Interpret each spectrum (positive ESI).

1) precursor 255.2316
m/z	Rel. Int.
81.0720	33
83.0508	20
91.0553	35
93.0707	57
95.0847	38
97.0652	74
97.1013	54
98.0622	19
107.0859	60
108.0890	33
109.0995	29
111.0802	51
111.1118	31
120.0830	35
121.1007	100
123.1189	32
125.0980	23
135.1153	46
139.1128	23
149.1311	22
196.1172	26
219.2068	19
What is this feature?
The ion is C16H31O2+. Retention time: 482 s.
Peaks:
83.0508 C5H7O+
91.0553 C7H7+
93.0707 C7H9+
95.0847 C7H11+
97.0652 C6H9O+
97.1013 C7H13+
107.0859 C8H11+
109.0995 C8H13+
111.0802 C7H11O+
121.1007 C9H13+
125.0980 C8H13O+
135.1153 C10H15+
139.1128 C9H15O+

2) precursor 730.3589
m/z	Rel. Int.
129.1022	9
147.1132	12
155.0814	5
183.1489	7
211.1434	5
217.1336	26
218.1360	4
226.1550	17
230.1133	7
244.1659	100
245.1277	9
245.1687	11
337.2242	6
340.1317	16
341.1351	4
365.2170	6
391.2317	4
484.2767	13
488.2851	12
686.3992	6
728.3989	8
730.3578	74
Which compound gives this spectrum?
C35H52N7O8S+; most likely C35H51N7O8S as [M+H]+. No structure assigned. Retention time: 207 s.
Peaks:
129.1022 C6H13N2O+
147.1132 C6H15N2O2+
155.0814 C7H11N2O2+
183.1489 C10H19N2O+
211.1434 C11H19N2O2+
217.1336 C13H17N2O+
226.1550 C11H20N3O2+
244.1659 C11H22N3O3+
245.1277 C14H17N2O2+
730.3578 precursor
Candidates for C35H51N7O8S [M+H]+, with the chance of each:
CSCCC(NC(=O)C1CCC(=O)N1)C(=O)N1CCCC1C(=O)NC(Cc1ccccc1)C(=O)N1CCCC1C(=O)NC(CCCCN)C(=O)O (in silico) (23%)
other (77%)

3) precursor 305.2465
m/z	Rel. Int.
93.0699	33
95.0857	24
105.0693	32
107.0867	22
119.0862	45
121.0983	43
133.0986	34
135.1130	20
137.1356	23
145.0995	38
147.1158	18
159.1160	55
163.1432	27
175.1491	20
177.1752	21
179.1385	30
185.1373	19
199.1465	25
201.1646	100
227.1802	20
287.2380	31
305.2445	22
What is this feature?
The ion is C20H33O2+. Retention time: 441 s.
Peaks:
93.0699 C7H9+
95.0857 C7H11+
105.0693 C8H9+
107.0867 C8H11+
119.0862 C9H11+
145.0995 C11H13+
147.1158 C11H15+
159.1160 C12H15+
175.1491 C13H19+
201.1646 C15H21+
227.1802 C17H23+ loss of C3H10O2
287.2380 C20H31O+ loss of H2O
305.2445 precursor

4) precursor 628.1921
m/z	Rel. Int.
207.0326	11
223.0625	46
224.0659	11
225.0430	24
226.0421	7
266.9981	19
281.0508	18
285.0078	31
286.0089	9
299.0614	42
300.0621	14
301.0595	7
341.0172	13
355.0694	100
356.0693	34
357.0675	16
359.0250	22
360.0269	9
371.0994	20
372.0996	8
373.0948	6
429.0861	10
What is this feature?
Level 4: C27H34NO16+. Retention time: 552 s.
Peaks:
266.9981 C7H7O11+
281.0508 C9H13O10+
285.0078 C7H9O12+
299.0614 C9H15O11+
356.0693 C7H18NO15+
357.0675 C11H17O13+
359.0250 C13H11O12+
371.0994 C16H19O10+
429.0861 C14H21O15+

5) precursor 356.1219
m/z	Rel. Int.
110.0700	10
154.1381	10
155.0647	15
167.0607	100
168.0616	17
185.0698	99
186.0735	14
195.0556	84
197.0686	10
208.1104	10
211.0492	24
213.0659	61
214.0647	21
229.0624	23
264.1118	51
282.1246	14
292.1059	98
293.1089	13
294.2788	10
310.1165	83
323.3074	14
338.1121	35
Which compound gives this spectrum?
C18H18N3O5+; most likely C18H17N3O5 as [M+H]+. No structure assigned. Retention time: 303 s.
Peaks:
110.0700 C5H8N3+
167.0607 C11H7N2+
185.0698 C11H9N2O+
195.0556 C12H7N2O+
211.0492 C12H7N2O2+
213.0659 C12H9N2O2+
264.1118 C16H14N3O+ loss of C2H4O4
282.1246 C16H16N3O2+ loss of C2H2O3
310.1165 C17H16N3O3+ loss of CH2O2
338.1121 C18H16N3O4+ loss of H2O
Candidates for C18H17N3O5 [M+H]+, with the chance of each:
CC(C)C(NC(=O)c1nc(C(=O)O)cc2c1[nH]c1ccccc12)C(=O)O (in silico) (21%)
other (79%)

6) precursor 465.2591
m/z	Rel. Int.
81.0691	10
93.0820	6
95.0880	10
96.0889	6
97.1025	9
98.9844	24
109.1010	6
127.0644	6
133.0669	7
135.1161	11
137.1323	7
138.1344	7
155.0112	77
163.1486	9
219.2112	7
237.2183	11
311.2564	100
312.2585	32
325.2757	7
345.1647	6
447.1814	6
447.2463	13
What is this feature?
The ion is C22H42O8P+. Retention time: 370 s.
Peaks:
81.0691 C6H9+
97.1025 C7H13+
98.9844 H4O4P+
109.1010 C8H13+
135.1161 C10H15+
137.1323 C10H17+
163.1486 C12H19+
219.2112 C16H27+
311.2564 C19H35O3+
325.2757 C20H37O3+
345.1647 C13H30O8P+
447.2463 C22H40O7P+ loss of H2O

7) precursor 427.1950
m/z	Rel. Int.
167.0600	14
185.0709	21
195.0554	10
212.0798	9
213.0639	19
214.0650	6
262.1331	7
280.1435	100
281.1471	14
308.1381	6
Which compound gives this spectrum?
C22H27N4O5+; most likely C22H26N4O5 as [M+H]+. No structure assigned. Retention time: 325 s.
Peaks:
167.0600 C11H7N2+
185.0709 C11H9N2O+
195.0554 C12H7N2O+
262.1331 C17H16N3+
280.1435 C17H18N3O+
308.1381 C18H18N3O2+
Candidates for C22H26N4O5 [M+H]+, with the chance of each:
CC(C)CC(NC(=O)c1cc2c(cn1)[nH]c1ccccc12)C(=O)NC(C(=O)O)C(C)O (30%)
CCC(C)C(NC(=O)c1cc2c(cn1)[nH]c1ccccc12)C(=O)NC(C(=O)O)C(C)O (29%)
other (41%)

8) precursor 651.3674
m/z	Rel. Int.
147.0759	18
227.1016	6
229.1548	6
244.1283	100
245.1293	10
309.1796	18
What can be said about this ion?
The ion is C31H51N6O9+. Retention time: 271 s.
Peaks:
147.0759 C5H11N2O3+
229.1548 C11H21N2O3+
244.1283 C10H18N3O4+

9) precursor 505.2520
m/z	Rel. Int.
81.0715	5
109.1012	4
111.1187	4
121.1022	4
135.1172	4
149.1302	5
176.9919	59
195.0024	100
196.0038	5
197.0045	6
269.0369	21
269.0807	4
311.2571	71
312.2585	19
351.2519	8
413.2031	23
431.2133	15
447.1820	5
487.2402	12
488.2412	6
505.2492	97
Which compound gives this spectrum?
Lipid LPG 16:1 (C22H43O9P, [M+Na]+); chains and positions are not fixed. Retention time: 370 s.
Peaks:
81.0715 C6H9+
109.1012 C8H13+
111.1187 C8H15+
121.1022 C9H13+
135.1172 C10H15+
176.9919 C3H7NaO5P+
195.0024 C3H9NaO6P+
413.2031 C19H35NaO6P+ loss of C3H8O3
431.2133 C19H37NaO7P+ loss of C3H6O2
487.2402 C22H41NaO8P+ loss of H2O
505.2492 precursor

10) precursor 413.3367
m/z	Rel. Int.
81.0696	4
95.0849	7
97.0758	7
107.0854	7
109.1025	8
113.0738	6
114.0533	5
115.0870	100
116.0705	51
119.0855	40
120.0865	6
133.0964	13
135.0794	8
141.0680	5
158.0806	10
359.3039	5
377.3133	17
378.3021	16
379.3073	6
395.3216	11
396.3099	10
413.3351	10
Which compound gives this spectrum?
C23H45N2O4+; most likely C23H44N2O4 as [M+H]+. No structure assigned. Retention time: 357 s.
Peaks:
81.0696 C6H9+
95.0849 C7H11+
97.0758 C5H9N2+
107.0854 C8H11+
109.1025 C8H13+
114.0533 C5H8NO2+
115.0870 C5H11N2O+
116.0705 C5H10NO2+
119.0855 C9H11+
133.0964 C5H13N2O2+
135.0794 C9H11O+
158.0806 C7H12NO3+
359.3039 C23H39N2O+ loss of 3 H2O
377.3133 C23H41N2O2+ loss of 2 H2O
378.3021 C23H40NO3+ loss of H2O + NH3
396.3099 C23H42NO4+ loss of NH3
413.3351 precursor

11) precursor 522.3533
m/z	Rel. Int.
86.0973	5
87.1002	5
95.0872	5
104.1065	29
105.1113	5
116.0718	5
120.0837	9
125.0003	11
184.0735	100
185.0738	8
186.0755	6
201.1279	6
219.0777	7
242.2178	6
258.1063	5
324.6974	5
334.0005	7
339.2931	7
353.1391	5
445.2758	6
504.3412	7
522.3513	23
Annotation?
Level 3: LPC 18:1 | C26H52NO7P | [M+H]+. Retention time: 404 s.
Peaks:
86.0973 C5H12N+
95.0872 C7H11+
104.1065 C5H14NO+
116.0718 C5H10NO2+
125.0003 C2H6O4P+
184.0735 C5H15NO4P+
201.1279 C14H17O+
219.0777 C9H16O4P+
445.2758 C23H42O6P+ loss of C3H11NO
504.3412 C26H51NO6P+ loss of H2O
522.3513 precursor

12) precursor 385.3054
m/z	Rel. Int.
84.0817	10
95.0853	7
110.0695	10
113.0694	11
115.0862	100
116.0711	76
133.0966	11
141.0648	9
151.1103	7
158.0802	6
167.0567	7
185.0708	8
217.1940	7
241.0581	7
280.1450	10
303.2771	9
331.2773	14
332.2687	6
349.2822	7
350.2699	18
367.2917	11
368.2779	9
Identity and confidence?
C21H41N2O4+; most likely C21H40N2O4 as [M+H]+. No structure assigned. Likely class: Carboxylic acids and derivatives. Retention time: 325 s.
Peaks:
84.0817 C5H10N+
95.0853 C7H11+
113.0694 C5H9N2O+
115.0862 C5H11N2O+
116.0711 C5H10NO2+
133.0966 C5H13N2O2+
141.0648 C6H9N2O2+
151.1103 C10H15O+
158.0802 C7H12NO3+
331.2773 C21H35N2O+ loss of 3 H2O
349.2822 C21H37N2O2+ loss of 2 H2O
350.2699 C21H36NO3+ loss of H2O + NH3
367.2917 C21H39N2O3+ loss of H2O
368.2779 C21H38NO4+ loss of NH3

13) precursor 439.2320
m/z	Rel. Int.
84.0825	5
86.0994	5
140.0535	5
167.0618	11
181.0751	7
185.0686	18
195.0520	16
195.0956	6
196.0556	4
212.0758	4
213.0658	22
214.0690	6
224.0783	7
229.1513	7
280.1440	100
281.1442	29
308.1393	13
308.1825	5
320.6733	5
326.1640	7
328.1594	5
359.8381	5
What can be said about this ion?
C24H31N4O4+; most likely C24H30N4O4 as [M+H]+. No structure assigned. Retention time: 383 s.
Peaks:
84.0825 C5H10N+
167.0618 C11H7N2+
181.0751 C12H9N2+
195.0520 C7H7N4O3+
213.0658 C12H9N2O2+
280.1440 C17H18N3O+
308.1393 C18H18N3O2+
308.1825 C17H26NO4+
326.1640 C22H20N3+

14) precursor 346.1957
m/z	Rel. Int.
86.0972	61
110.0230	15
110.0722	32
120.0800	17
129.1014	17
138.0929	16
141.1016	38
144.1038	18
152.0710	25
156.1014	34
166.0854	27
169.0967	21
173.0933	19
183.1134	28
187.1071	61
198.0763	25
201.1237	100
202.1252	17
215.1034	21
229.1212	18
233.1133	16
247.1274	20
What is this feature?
C15H28N3O6+; most likely C15H27N3O6 as [M+H]+. No structure assigned. Retention time: 136 s.
Peaks:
86.0972 C5H12N+
110.0230 C5H4NO2+
110.0722 C5H8N3+
120.0800 C8H10N+
129.1014 C6H13N2O+
138.0929 C8H12NO+
141.1016 C7H13N2O+
144.1038 C7H14NO2+
152.0710 C8H10NO2+
156.1014 C8H14NO2+
166.0854 C9H12NO2+
169.0967 C8H13N2O2+
173.0933 C7H13N2O3+
183.1134 C9H15N2O2+
187.1071 C8H15N2O3+
198.0763 C9H12NO4+
201.1237 C9H17N2O3+
215.1034 C9H15N2O4+
233.1133 C9H17N2O5+
247.1274 C10H19N2O5+ loss of C5H9NO

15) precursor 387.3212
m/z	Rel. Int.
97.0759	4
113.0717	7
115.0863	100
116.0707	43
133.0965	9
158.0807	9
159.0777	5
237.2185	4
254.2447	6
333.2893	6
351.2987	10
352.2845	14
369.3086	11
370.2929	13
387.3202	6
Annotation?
The ion is C21H43N2O4+. Likely class: Carboxylic acids and derivatives. Retention time: 346 s.
Peaks:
97.0759 C5H9N2+
113.0717 C5H9N2O+
115.0863 C5H11N2O+
116.0707 C5H10NO2+
133.0965 C5H13N2O2+
158.0807 C7H12NO3+
159.0777 C6H11N2O3+
333.2893 C21H37N2O+ loss of 3 H2O
351.2987 C21H39N2O2+ loss of 2 H2O
352.2845 C21H38NO3+ loss of H2O + NH3
369.3086 C21H41N2O3+ loss of H2O
370.2929 C21H40NO4+ loss of NH3
387.3202 precursor

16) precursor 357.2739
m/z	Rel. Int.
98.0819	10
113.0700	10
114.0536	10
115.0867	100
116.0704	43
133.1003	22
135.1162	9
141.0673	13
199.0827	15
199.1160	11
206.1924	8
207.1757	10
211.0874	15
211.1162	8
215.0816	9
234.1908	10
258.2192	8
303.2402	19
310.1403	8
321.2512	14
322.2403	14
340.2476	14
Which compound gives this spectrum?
Ion formula probably C19H37N2O4+. Retention time: 299 s.
Peaks:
113.0700 C5H9N2O+
114.0536 C5H8NO2+
115.0867 C5H11N2O+
116.0704 C5H10NO2+
133.1003 C10H13+
135.1162 C10H15+
141.0673 C6H9N2O2+
206.1924 C14H24N+
207.1757 C14H23O+
321.2512 C19H33N2O2+ loss of 2 H2O
322.2403 C19H32NO3+ loss of H2O + NH3
340.2476 C19H34NO4+ loss of NH3
Candidates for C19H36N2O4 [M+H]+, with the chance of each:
2,5-bis(heptanoylamino)pentanoic acid, CCCCCCC(=O)NCCCC(NC(=O)CCCCCC)C(=O)O (18%)
CCCCCCCC(=O)CCCCCC(=O)NC(CCCN)C(=O)O (in silico) (9%)
other (73%)

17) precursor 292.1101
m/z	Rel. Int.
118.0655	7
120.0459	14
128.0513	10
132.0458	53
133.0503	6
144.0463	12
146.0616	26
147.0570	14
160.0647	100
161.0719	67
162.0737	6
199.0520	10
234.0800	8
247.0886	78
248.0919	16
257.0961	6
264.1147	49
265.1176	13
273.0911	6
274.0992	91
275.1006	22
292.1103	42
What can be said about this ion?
C17H14N3O2+; most likely C17H13N3O2 as [M+H]+. No structure assigned. Retention time: 245 s.
Peaks:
118.0655 C8H8N+
120.0459 C7H6NO+
128.0513 C9H6N+
132.0458 C8H6NO+
144.0463 C9H6NO+
146.0616 C9H8NO+
147.0570 C8H7N2O+
161.0719 C9H9N2O+
199.0520 C11H7N2O2+ loss of C6H7N
247.0886 C16H11N2O+ loss of CH3NO
264.1147 C16H14N3O+ loss of CO
274.0992 C17H12N3O+ loss of H2O
292.1103 precursor

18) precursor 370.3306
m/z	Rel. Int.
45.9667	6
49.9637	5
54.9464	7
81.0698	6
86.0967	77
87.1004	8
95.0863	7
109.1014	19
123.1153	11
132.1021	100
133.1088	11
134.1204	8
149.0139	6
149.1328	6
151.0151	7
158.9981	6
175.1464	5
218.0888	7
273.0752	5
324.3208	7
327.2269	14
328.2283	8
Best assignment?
The ion is C22H44NO3+. Retention time: 510 s.
Peaks:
81.0698 C6H9+
86.0967 C5H12N+
95.0863 C7H11+
109.1014 C8H13+
123.1153 C9H15+
132.1021 C6H14NO2+
149.1328 C11H17+
175.1464 C13H19+

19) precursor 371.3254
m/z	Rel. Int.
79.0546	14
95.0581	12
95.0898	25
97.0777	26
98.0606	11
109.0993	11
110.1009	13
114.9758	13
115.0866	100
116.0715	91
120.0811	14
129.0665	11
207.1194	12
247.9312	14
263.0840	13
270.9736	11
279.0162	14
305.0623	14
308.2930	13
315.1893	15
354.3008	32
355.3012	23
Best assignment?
The ion is C21H43N2O3+. Retention time: 376 s.
Peaks:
79.0546 C6H7+
97.0777 C5H9N2+
98.0606 C5H8NO+
115.0866 C5H11N2O+
116.0715 C5H10NO2+
120.0811 C8H10N+
129.0665 C5H9N2O2+
308.2930 C20H38NO+ loss of CH5NO2
354.3008 C21H40NO3+ loss of NH3

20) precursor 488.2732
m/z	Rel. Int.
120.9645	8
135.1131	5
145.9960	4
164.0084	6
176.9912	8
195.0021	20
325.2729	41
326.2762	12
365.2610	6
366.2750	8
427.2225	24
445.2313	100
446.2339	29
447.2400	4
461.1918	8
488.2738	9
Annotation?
C22H44NNaO7P+; most likely C22H44NO7P as [M+Na]+. No structure assigned. Retention time: 384 s.
Peaks:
145.9960 C2H6NNaO3P+
164.0084 C2H8NNaO4P+
176.9912 C3H7NaO5P+
195.0021 C3H9NaO6P+
366.2750 C18H41NO4P+
427.2225 C20H37NaO6P+ loss of C2H7NO
445.2313 C20H39NaO7P+ loss of C2H5N
488.2738 precursor

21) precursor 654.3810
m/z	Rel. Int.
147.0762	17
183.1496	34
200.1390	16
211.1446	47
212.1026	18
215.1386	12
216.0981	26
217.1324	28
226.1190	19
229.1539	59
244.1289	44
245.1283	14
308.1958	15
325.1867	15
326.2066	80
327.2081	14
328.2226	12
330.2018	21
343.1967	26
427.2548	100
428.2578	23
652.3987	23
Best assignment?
C30H52N7O9+; most likely C30H51N7O9 as [M+H]+. No structure assigned. Retention time: 203 s.
Peaks:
147.0762 C5H11N2O3+
183.1496 C10H19N2O+
200.1390 C9H18N3O2+
211.1446 C11H19N2O2+
212.1026 C9H14N3O3+
215.1386 C10H19N2O3+
226.1190 C10H16N3O3+
229.1539 C11H21N2O3+
245.1283 C14H17N2O2+
Candidates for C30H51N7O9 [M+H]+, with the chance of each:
CCC(C)C(NC(=O)C(N)CC(N)=O)C(=O)N1CCCC1C(=O)N1CCCC1C(=O)NC(CC(C)C)C(=O)NC(C(=O)O)C(C)O (18%)
CC(C)CC(NC(=O)C1CCCN1C(=O)C1CCCN1C(=O)C(CC(C)C)NC(=O)C(N)CC(N)=O)C(=O)NC(C(=O)O)C(C)O (7%)
CC(C)CC(N)C(=O)NC(CC(N)=O)C(=O)N1CCCC1C(=O)N1CCCC1C(=O)NC(CC(C)C)C(=O)NC(C(=O)O)C(C)O (in silico) (3%)
other (72%)

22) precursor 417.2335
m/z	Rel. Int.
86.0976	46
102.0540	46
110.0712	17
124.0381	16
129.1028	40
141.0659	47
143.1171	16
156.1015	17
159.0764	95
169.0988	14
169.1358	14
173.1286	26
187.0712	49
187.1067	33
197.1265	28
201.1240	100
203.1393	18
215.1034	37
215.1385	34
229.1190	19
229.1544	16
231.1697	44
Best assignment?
C18H33N4O7+; most likely C18H32N4O7 as [M+H]+. No structure assigned. Retention time: 125 s.
Peaks:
86.0976 C5H12N+
102.0540 C4H8NO2+
110.0712 C5H8N3+
129.1028 C6H13N2O+
141.0659 C6H9N2O2+
143.1171 C7H15N2O+
156.1015 C8H14NO2+
159.0764 C6H11N2O3+
169.0988 C8H13N2O2+
173.1286 C8H17N2O2+
187.0712 C7H11N2O4+
187.1067 C8H15N2O3+
201.1240 C9H17N2O3+
203.1393 C9H19N2O3+
215.1034 C9H15N2O4+
215.1385 C10H19N2O3+
229.1190 C10H17N2O4+
229.1544 C11H21N2O3+
231.1697 C11H23N2O3+

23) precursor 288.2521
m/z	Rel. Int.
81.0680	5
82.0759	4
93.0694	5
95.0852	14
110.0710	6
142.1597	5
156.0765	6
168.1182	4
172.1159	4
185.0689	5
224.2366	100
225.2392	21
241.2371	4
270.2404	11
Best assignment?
C16H34NO3+; most likely C16H33NO3 as [M+H]+. No structure assigned. Retention time: 320 s.
Peaks:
93.0694 C7H9+
95.0852 C7H11+
142.1597 C9H20N+
224.2366 C15H30N+ loss of CH2O2 + H2O
270.2404 C16H32NO2+ loss of H2O
Candidates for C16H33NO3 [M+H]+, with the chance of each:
CCCCCCCCCCCCCC(O)C(N)C(=O)O (in silico) (8%)
NC(CCCCCCCCCCCCCCO)C(=O)O (in silico) (5%)
other (87%)

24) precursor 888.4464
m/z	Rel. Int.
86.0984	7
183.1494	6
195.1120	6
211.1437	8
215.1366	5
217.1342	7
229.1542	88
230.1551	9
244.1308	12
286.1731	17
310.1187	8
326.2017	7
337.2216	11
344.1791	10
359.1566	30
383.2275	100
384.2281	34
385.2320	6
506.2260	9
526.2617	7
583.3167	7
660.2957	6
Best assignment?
Not annotated. Retention time: 303 s.

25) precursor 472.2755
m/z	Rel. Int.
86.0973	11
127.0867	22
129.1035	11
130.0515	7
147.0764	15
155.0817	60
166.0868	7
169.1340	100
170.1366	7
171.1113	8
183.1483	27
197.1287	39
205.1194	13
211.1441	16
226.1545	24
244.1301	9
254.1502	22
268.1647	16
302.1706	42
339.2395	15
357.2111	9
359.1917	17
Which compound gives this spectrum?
C21H38N5O7+; most likely C21H37N5O7 as [M+H]+. No structure assigned. Retention time: 152 s.
Peaks:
86.0973 C5H12N+
127.0867 C6H11N2O+
129.1035 C6H13N2O+
130.0515 C5H8NO3+
147.0764 C5H11N2O3+
155.0817 C7H11N2O2+
166.0868 C9H12NO2+
169.1340 C9H17N2O+
183.1483 C10H19N2O+
197.1287 C10H17N2O2+
205.1194 C8H17N2O4+
211.1441 C11H19N2O2+
226.1545 C11H20N3O2+
244.1301 C10H18N3O4+
254.1502 C12H20N3O3+
357.2111 C16H29N4O5+
359.1917 C15H27N4O6+
Candidates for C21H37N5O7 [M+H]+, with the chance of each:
CC(C)CC(N)C(=O)NCC(=O)N1CCCC1C(=O)NC(C(=O)NC(CO)C(=O)O)C(C)C (in silico) (5%)
CCC(C)C(N)C(=O)NCC(=O)N1CCCC1C(=O)NC(C(=O)NC(CO)C(=O)O)C(C)C (in silico) (5%)
other (90%)

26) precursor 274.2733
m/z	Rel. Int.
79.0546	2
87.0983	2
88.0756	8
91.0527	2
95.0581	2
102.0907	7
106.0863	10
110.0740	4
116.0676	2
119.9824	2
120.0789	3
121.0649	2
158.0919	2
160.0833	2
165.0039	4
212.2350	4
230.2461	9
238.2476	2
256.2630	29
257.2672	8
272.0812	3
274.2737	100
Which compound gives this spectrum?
The ion is C16H36NO2+. Retention time: 318 s.
Peaks:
79.0546 C6H7+
88.0756 C4H10NO+
102.0907 C5H12NO+
106.0863 C4H12NO2+
212.2350 C14H30N+ loss of C2H6O2
230.2461 C14H32NO+ loss of C2H4O
256.2630 C16H34NO+ loss of H2O
274.2737 precursor
Candidates, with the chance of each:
Palmitic acid, CCCCCCCCCCCCCCCC(=O)O as [M+NH4]+ (26%)
Lauryldiethanolamine, CCCCCCCCCCCCN(CCO)CCO as [M+H]+ (11%)
other (63%)

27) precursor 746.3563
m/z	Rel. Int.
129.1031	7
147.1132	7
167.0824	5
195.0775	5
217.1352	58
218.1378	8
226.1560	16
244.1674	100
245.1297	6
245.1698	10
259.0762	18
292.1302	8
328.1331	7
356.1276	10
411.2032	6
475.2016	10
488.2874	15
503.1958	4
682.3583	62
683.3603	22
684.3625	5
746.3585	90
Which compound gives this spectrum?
C35H52N7O9S+; most likely C35H51N7O9S as [M+H]+. No structure assigned. Likely class: Polypeptides. Retention time: 169 s.
Peaks:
129.1031 C6H13N2O+
147.1132 C6H15N2O2+
167.0824 C8H11N2O2+
195.0775 C9H11N2O3+
226.1560 C11H20N3O2+
746.3585 precursor
Candidates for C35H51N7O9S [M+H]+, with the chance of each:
CS(=O)CCC(NC(=O)C1CCC(=O)N1)C(=O)N1CCCC1C(=O)NC(Cc1ccccc1)C(=O)N1CCCC1C(=O)NC(CCCCN)C(=O)O (in silico) (20%)
other (80%)

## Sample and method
Source given for the study: environmental samples
Mass spectrometer: maXis
Preparation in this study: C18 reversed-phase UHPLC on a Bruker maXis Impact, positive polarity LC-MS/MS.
Material: bacterial isolate
Setting: cave
Study: Cave Bacteria Metabolic Profiling
Tags: Cave Bacteria
Accession: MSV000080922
